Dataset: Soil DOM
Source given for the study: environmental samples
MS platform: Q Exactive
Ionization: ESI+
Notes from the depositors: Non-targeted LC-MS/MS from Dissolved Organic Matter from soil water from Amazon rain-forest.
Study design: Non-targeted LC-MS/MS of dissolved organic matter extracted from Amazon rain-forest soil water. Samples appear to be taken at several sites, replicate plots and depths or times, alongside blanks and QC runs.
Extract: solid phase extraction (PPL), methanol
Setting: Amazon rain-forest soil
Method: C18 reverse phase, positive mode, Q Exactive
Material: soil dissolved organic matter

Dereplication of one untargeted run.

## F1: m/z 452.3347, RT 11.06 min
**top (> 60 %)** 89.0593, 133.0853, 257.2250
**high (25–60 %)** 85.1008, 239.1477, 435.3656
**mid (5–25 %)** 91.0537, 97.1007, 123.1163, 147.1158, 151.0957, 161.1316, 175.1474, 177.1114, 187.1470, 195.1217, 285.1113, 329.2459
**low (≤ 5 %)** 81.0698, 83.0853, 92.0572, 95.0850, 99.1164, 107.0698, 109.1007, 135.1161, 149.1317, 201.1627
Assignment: C26H46NO5+; most likely C26H42O5 as [M+NH4]+. No structure assigned. Class: Prenol lipids. (p = 0.92).
Chance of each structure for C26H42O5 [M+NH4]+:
- CC(C)C1=CC2=C(CC1)C1(C)CCCC(C)(C(=O)OCCOCCOCCO)C1CC2 0.39
- C=CC1(C)CCC2C(=CCC3C(C)(C(=O)OCCOCCOCCO)CCCC23C)C1 0.17
- none of these 0.44
Fragment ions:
- 257.2250 = C19H29+
- 195.1217 = C8H19O5+
- 187.1470 = C14H19+
- 175.1474 = C13H19+
- 161.1316 = C12H17+
- 151.0957 = C6H15O4+
- 147.1158 = C11H15+
- 123.1163 = C9H15+
- 97.1007 = C7H13+
- 91.0537 = C7H7+
- 85.1008 = C6H13+

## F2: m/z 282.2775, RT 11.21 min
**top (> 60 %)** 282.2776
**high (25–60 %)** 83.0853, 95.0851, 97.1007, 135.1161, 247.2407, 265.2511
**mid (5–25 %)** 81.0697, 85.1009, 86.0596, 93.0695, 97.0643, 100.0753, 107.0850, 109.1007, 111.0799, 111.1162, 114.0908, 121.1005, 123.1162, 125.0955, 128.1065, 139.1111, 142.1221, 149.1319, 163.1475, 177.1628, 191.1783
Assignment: Composition C18H36NO+; not identified further. Class: Fatty Acyls. May be an in-source fragment. (p = 1.00).
Fragment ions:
- 282.2776 = C18H36NO+ (precursor)
- 265.2511 = C18H33O+ (loss of NH3)
- 247.2407 = C18H31+ (loss of H2O + NH3)
- 149.1319 = C11H17+
- 142.1221 = C8H16NO+
- 139.1111 = C9H15O+
- 135.1161 = C10H15+
- 128.1065 = C7H14NO+
- 125.0955 = C8H13O+
- 123.1162 = C9H15+
- 121.1005 = C9H13+
- 114.0908 = C6H12NO+
- 111.1162 = C8H15+
- 111.0799 = C7H11O+
- 109.1007 = C8H13+
- 107.0850 = C8H11+
- 100.0753 = C5H10NO+
- 97.1007 = C7H13+
- 97.0643 = C6H9O+
- 95.0851 = C7H11+
- 93.0695 = C7H9+
- 86.0596 = C4H8NO+
- 85.1009 = C6H13+
- 83.0853 = C6H11+
- 81.0697 = C6H9+

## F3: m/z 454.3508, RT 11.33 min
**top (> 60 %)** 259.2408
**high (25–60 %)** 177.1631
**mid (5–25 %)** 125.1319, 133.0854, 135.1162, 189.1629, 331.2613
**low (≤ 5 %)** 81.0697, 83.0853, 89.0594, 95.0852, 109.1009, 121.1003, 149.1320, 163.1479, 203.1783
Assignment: Composition C26H48NO5+; not identified further. Class: Prenol lipids. (p = 0.96).
Fragment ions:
- 259.2408 = C19H31+
- 189.1629 = C14H21+
- 177.1631 = C13H21+
- 163.1479 = C12H19+
- 135.1162 = C10H15+
- 125.1319 = C9H17+

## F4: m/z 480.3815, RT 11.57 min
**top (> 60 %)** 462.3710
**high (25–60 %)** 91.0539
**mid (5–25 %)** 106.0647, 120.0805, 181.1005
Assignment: Composition C32H50NO2+; not identified further. Class: Fatty Acyls. (p = 0.95).
Fragment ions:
- 462.3710 = C32H48NO+ (loss of H2O)
- 181.1005 = C14H13+
- 120.0805 = C8H10N+
- 106.0647 = C7H8N+
- 91.0539 = C7H7+

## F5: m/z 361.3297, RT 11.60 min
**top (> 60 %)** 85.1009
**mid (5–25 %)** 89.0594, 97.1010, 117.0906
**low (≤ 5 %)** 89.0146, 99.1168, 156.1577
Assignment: Composition C21H45O4+; not identified further. (p = 1.00).
Fragment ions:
- 117.0906 = C6H13O2+
- 97.1010 = C7H13+
- 85.1009 = C6H13+

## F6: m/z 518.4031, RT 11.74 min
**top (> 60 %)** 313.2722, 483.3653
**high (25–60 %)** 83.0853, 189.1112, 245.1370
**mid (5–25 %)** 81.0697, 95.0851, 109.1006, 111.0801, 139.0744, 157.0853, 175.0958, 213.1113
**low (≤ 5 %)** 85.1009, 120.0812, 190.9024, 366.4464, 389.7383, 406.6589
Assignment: Composition C28H56NO7+; not identified further. Class: Glycerolipids. (p = 1.00).
Fragment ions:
- 483.3653 = C28H51O6+ (loss of H2O + NH3)
- 313.2722 = C19H37O3+
- 245.1370 = C12H21O5+
- 213.1113 = C11H17O4+
- 189.1112 = C9H17O4+
- 175.0958 = C8H15O4+
- 157.0853 = C8H13O3+
- 139.0744 = C8H11O2+
- 111.0801 = C7H11O+
- 109.1006 = C8H13+
- 95.0851 = C7H11+
- 85.1009 = C6H13+
- 83.0853 = C6H11+
- 81.0697 = C6H9+

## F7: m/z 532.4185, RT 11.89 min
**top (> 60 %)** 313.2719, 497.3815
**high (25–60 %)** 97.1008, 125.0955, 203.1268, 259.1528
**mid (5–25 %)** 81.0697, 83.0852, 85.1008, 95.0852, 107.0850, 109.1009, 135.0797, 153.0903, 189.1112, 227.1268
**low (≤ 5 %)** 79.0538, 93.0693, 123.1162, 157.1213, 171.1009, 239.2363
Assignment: C29H58NO7+; most likely C29H54O7 as [M+NH4]+. No structure assigned. Class: Glycerolipids. (p = 1.00).
Chance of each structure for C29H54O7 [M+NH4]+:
- CCCCCCCCCCCCCCCC(=O)OCC(CO)OC(=O)CCCCCCCC(=O)OC (in silico) 0.05
- CCCCCCCCCCCCCCCC(=O)OC(CO)COC(=O)CCCCCCCC(=O)OC (in silico) 0.05
- none of these 0.90
Fragment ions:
- 497.3815 = C29H53O6+ (loss of H2O + NH3)
- 313.2719 = C19H37O3+
- 259.1528 = C13H23O5+
- 227.1268 = C12H19O4+
- 203.1268 = C10H19O4+
- 189.1112 = C9H17O4+
- 171.1009 = C9H15O3+
- 153.0903 = C9H13O2+
- 135.0797 = C9H11O+
- 125.0955 = C8H13O+
- 123.1162 = C9H15+
- 109.1009 = C8H13+
- 107.0850 = C8H11+
- 97.1008 = C7H13+
- 95.0852 = C7H11+
- 85.1008 = C6H13+
- 83.0852 = C6H11+
- 81.0697 = C6H9+
- 79.0538 = C6H7+

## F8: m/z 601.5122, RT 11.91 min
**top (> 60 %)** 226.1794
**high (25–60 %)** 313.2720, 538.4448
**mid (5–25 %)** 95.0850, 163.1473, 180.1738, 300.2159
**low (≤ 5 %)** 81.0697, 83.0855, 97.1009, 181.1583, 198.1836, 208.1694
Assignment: Composition C34H69N2O6+; not identified further. Class: Glycerolipids. (p = 0.95).
Fragment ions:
- 538.4448 = C32H60NO5+ (loss of C2H9NO)
- 313.2720 = C19H37O3+
- 300.2159 = C16H30NO4+
- 226.1794 = C13H24NO2+
- 180.1738 = C12H22N+
- 163.1473 = C12H19+
- 95.0850 = C7H11+

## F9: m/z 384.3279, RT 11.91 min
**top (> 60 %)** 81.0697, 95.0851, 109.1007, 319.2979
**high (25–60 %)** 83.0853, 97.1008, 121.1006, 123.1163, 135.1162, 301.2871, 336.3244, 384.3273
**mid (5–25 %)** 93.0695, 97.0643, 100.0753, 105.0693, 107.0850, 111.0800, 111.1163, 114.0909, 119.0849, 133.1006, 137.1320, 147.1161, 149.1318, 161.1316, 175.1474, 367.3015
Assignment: C23H46NOS+; most likely C23H45NOS as [M+H]+. No structure assigned. (p = 0.85).
Fragment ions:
- 384.3273 = C23H46NOS+ (precursor)
- 367.3015 = C23H43OS+ (loss of NH3)
- 336.3244 = C22H42NO+ (loss of CH4S)
- 319.2979 = C22H39O+ (loss of CH7NS)
- 301.2871 = C22H37+ (loss of CH9NOS)
- 175.1474 = C13H19+
- 161.1316 = C12H17+
- 149.1318 = C11H17+
- 147.1161 = C11H15+
- 137.1320 = C10H17+
- 135.1162 = C10H15+
- 133.1006 = C10H13+
- 123.1163 = C9H15+
- 121.1006 = C9H13+
- 119.0849 = C9H11+
- 114.0909 = C6H12NO+
- 111.1163 = C8H15+
- 111.0800 = C7H11O+
- 109.1007 = C8H13+
- 107.0850 = C8H11+
- 105.0693 = C8H9+
- 100.0753 = C5H10NO+
- 97.1008 = C7H13+
- 97.0643 = C6H9O+
- 95.0851 = C7H11+
- 93.0695 = C7H9+
- 83.0853 = C6H11+
- 81.0697 = C6H9+

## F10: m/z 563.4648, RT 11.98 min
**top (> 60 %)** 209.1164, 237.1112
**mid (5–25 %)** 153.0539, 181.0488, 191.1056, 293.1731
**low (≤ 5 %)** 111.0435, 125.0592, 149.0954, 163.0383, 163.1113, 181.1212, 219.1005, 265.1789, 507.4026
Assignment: Composition C35H63O5+; not identified further. (p = 0.98).
Fragment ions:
- 293.1731 = C17H25O4+
- 237.1112 = C13H17O4+
- 209.1164 = C12H17O3+
- 191.1056 = C12H15O2+
- 181.1212 = C11H17O2+
- 181.0488 = C9H9O4+
- 153.0539 = C8H9O3+
- 111.0435 = C6H7O2+

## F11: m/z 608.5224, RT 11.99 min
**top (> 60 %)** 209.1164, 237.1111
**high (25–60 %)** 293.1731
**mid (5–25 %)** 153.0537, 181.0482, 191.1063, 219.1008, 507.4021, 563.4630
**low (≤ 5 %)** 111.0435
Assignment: Ion formula probably C37H70NO5+. (p = 0.59).
Fragment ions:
- 563.4630 = C35H63O5+ (loss of C2H7N)
- 507.4021 = C31H55O5+
- 293.1731 = C17H25O4+
- 237.1111 = C13H17O4+
- 219.1008 = C13H15O3+
- 209.1164 = C12H17O3+
- 191.1063 = C12H15O2+
- 181.0482 = C9H9O4+
- 153.0537 = C8H9O3+
- 111.0435 = C6H7O2+

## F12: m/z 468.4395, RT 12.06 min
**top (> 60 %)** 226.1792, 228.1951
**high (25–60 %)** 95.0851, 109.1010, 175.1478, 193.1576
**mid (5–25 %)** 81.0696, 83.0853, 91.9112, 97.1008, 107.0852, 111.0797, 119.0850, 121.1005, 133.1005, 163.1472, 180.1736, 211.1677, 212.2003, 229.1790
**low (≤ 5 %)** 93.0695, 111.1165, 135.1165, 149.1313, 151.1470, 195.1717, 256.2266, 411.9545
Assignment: Ion formula probably C29H58NO3+. (p = 0.59).
Fragment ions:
- 256.2266 = C15H30NO2+
- 229.1790 = C13H25O3+
- 228.1951 = C13H26NO2+
- 226.1792 = C13H24NO2+
- 212.2003 = C13H26NO+
- 211.1677 = C13H23O2+
- 193.1576 = C13H21O+
- 180.1736 = C12H22N+
- 175.1478 = C13H19+
- 163.1472 = C12H19+
- 151.1470 = C11H19+
- 149.1313 = C11H17+
- 135.1165 = C10H15+
- 133.1005 = C10H13+
- 121.1005 = C9H13+
- 119.0850 = C9H11+
- 111.0797 = C7H11O+
- 109.1010 = C8H13+
- 107.0852 = C8H11+
- 97.1008 = C7H13+
- 95.0851 = C7H11+
- 93.0695 = C7H9+
- 83.0853 = C6H11+
- 81.0696 = C6H9+

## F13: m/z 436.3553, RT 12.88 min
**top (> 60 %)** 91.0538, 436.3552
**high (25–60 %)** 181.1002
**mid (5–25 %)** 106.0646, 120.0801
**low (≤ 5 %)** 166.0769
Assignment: Composition C30H46NO+; not identified further. (p = 1.00).
Fragment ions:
- 436.3552 = C30H46NO+ (precursor)
- 181.1002 = C14H13+
- 120.0801 = C8H10N+
- 106.0646 = C7H8N+
- 91.0538 = C7H7+
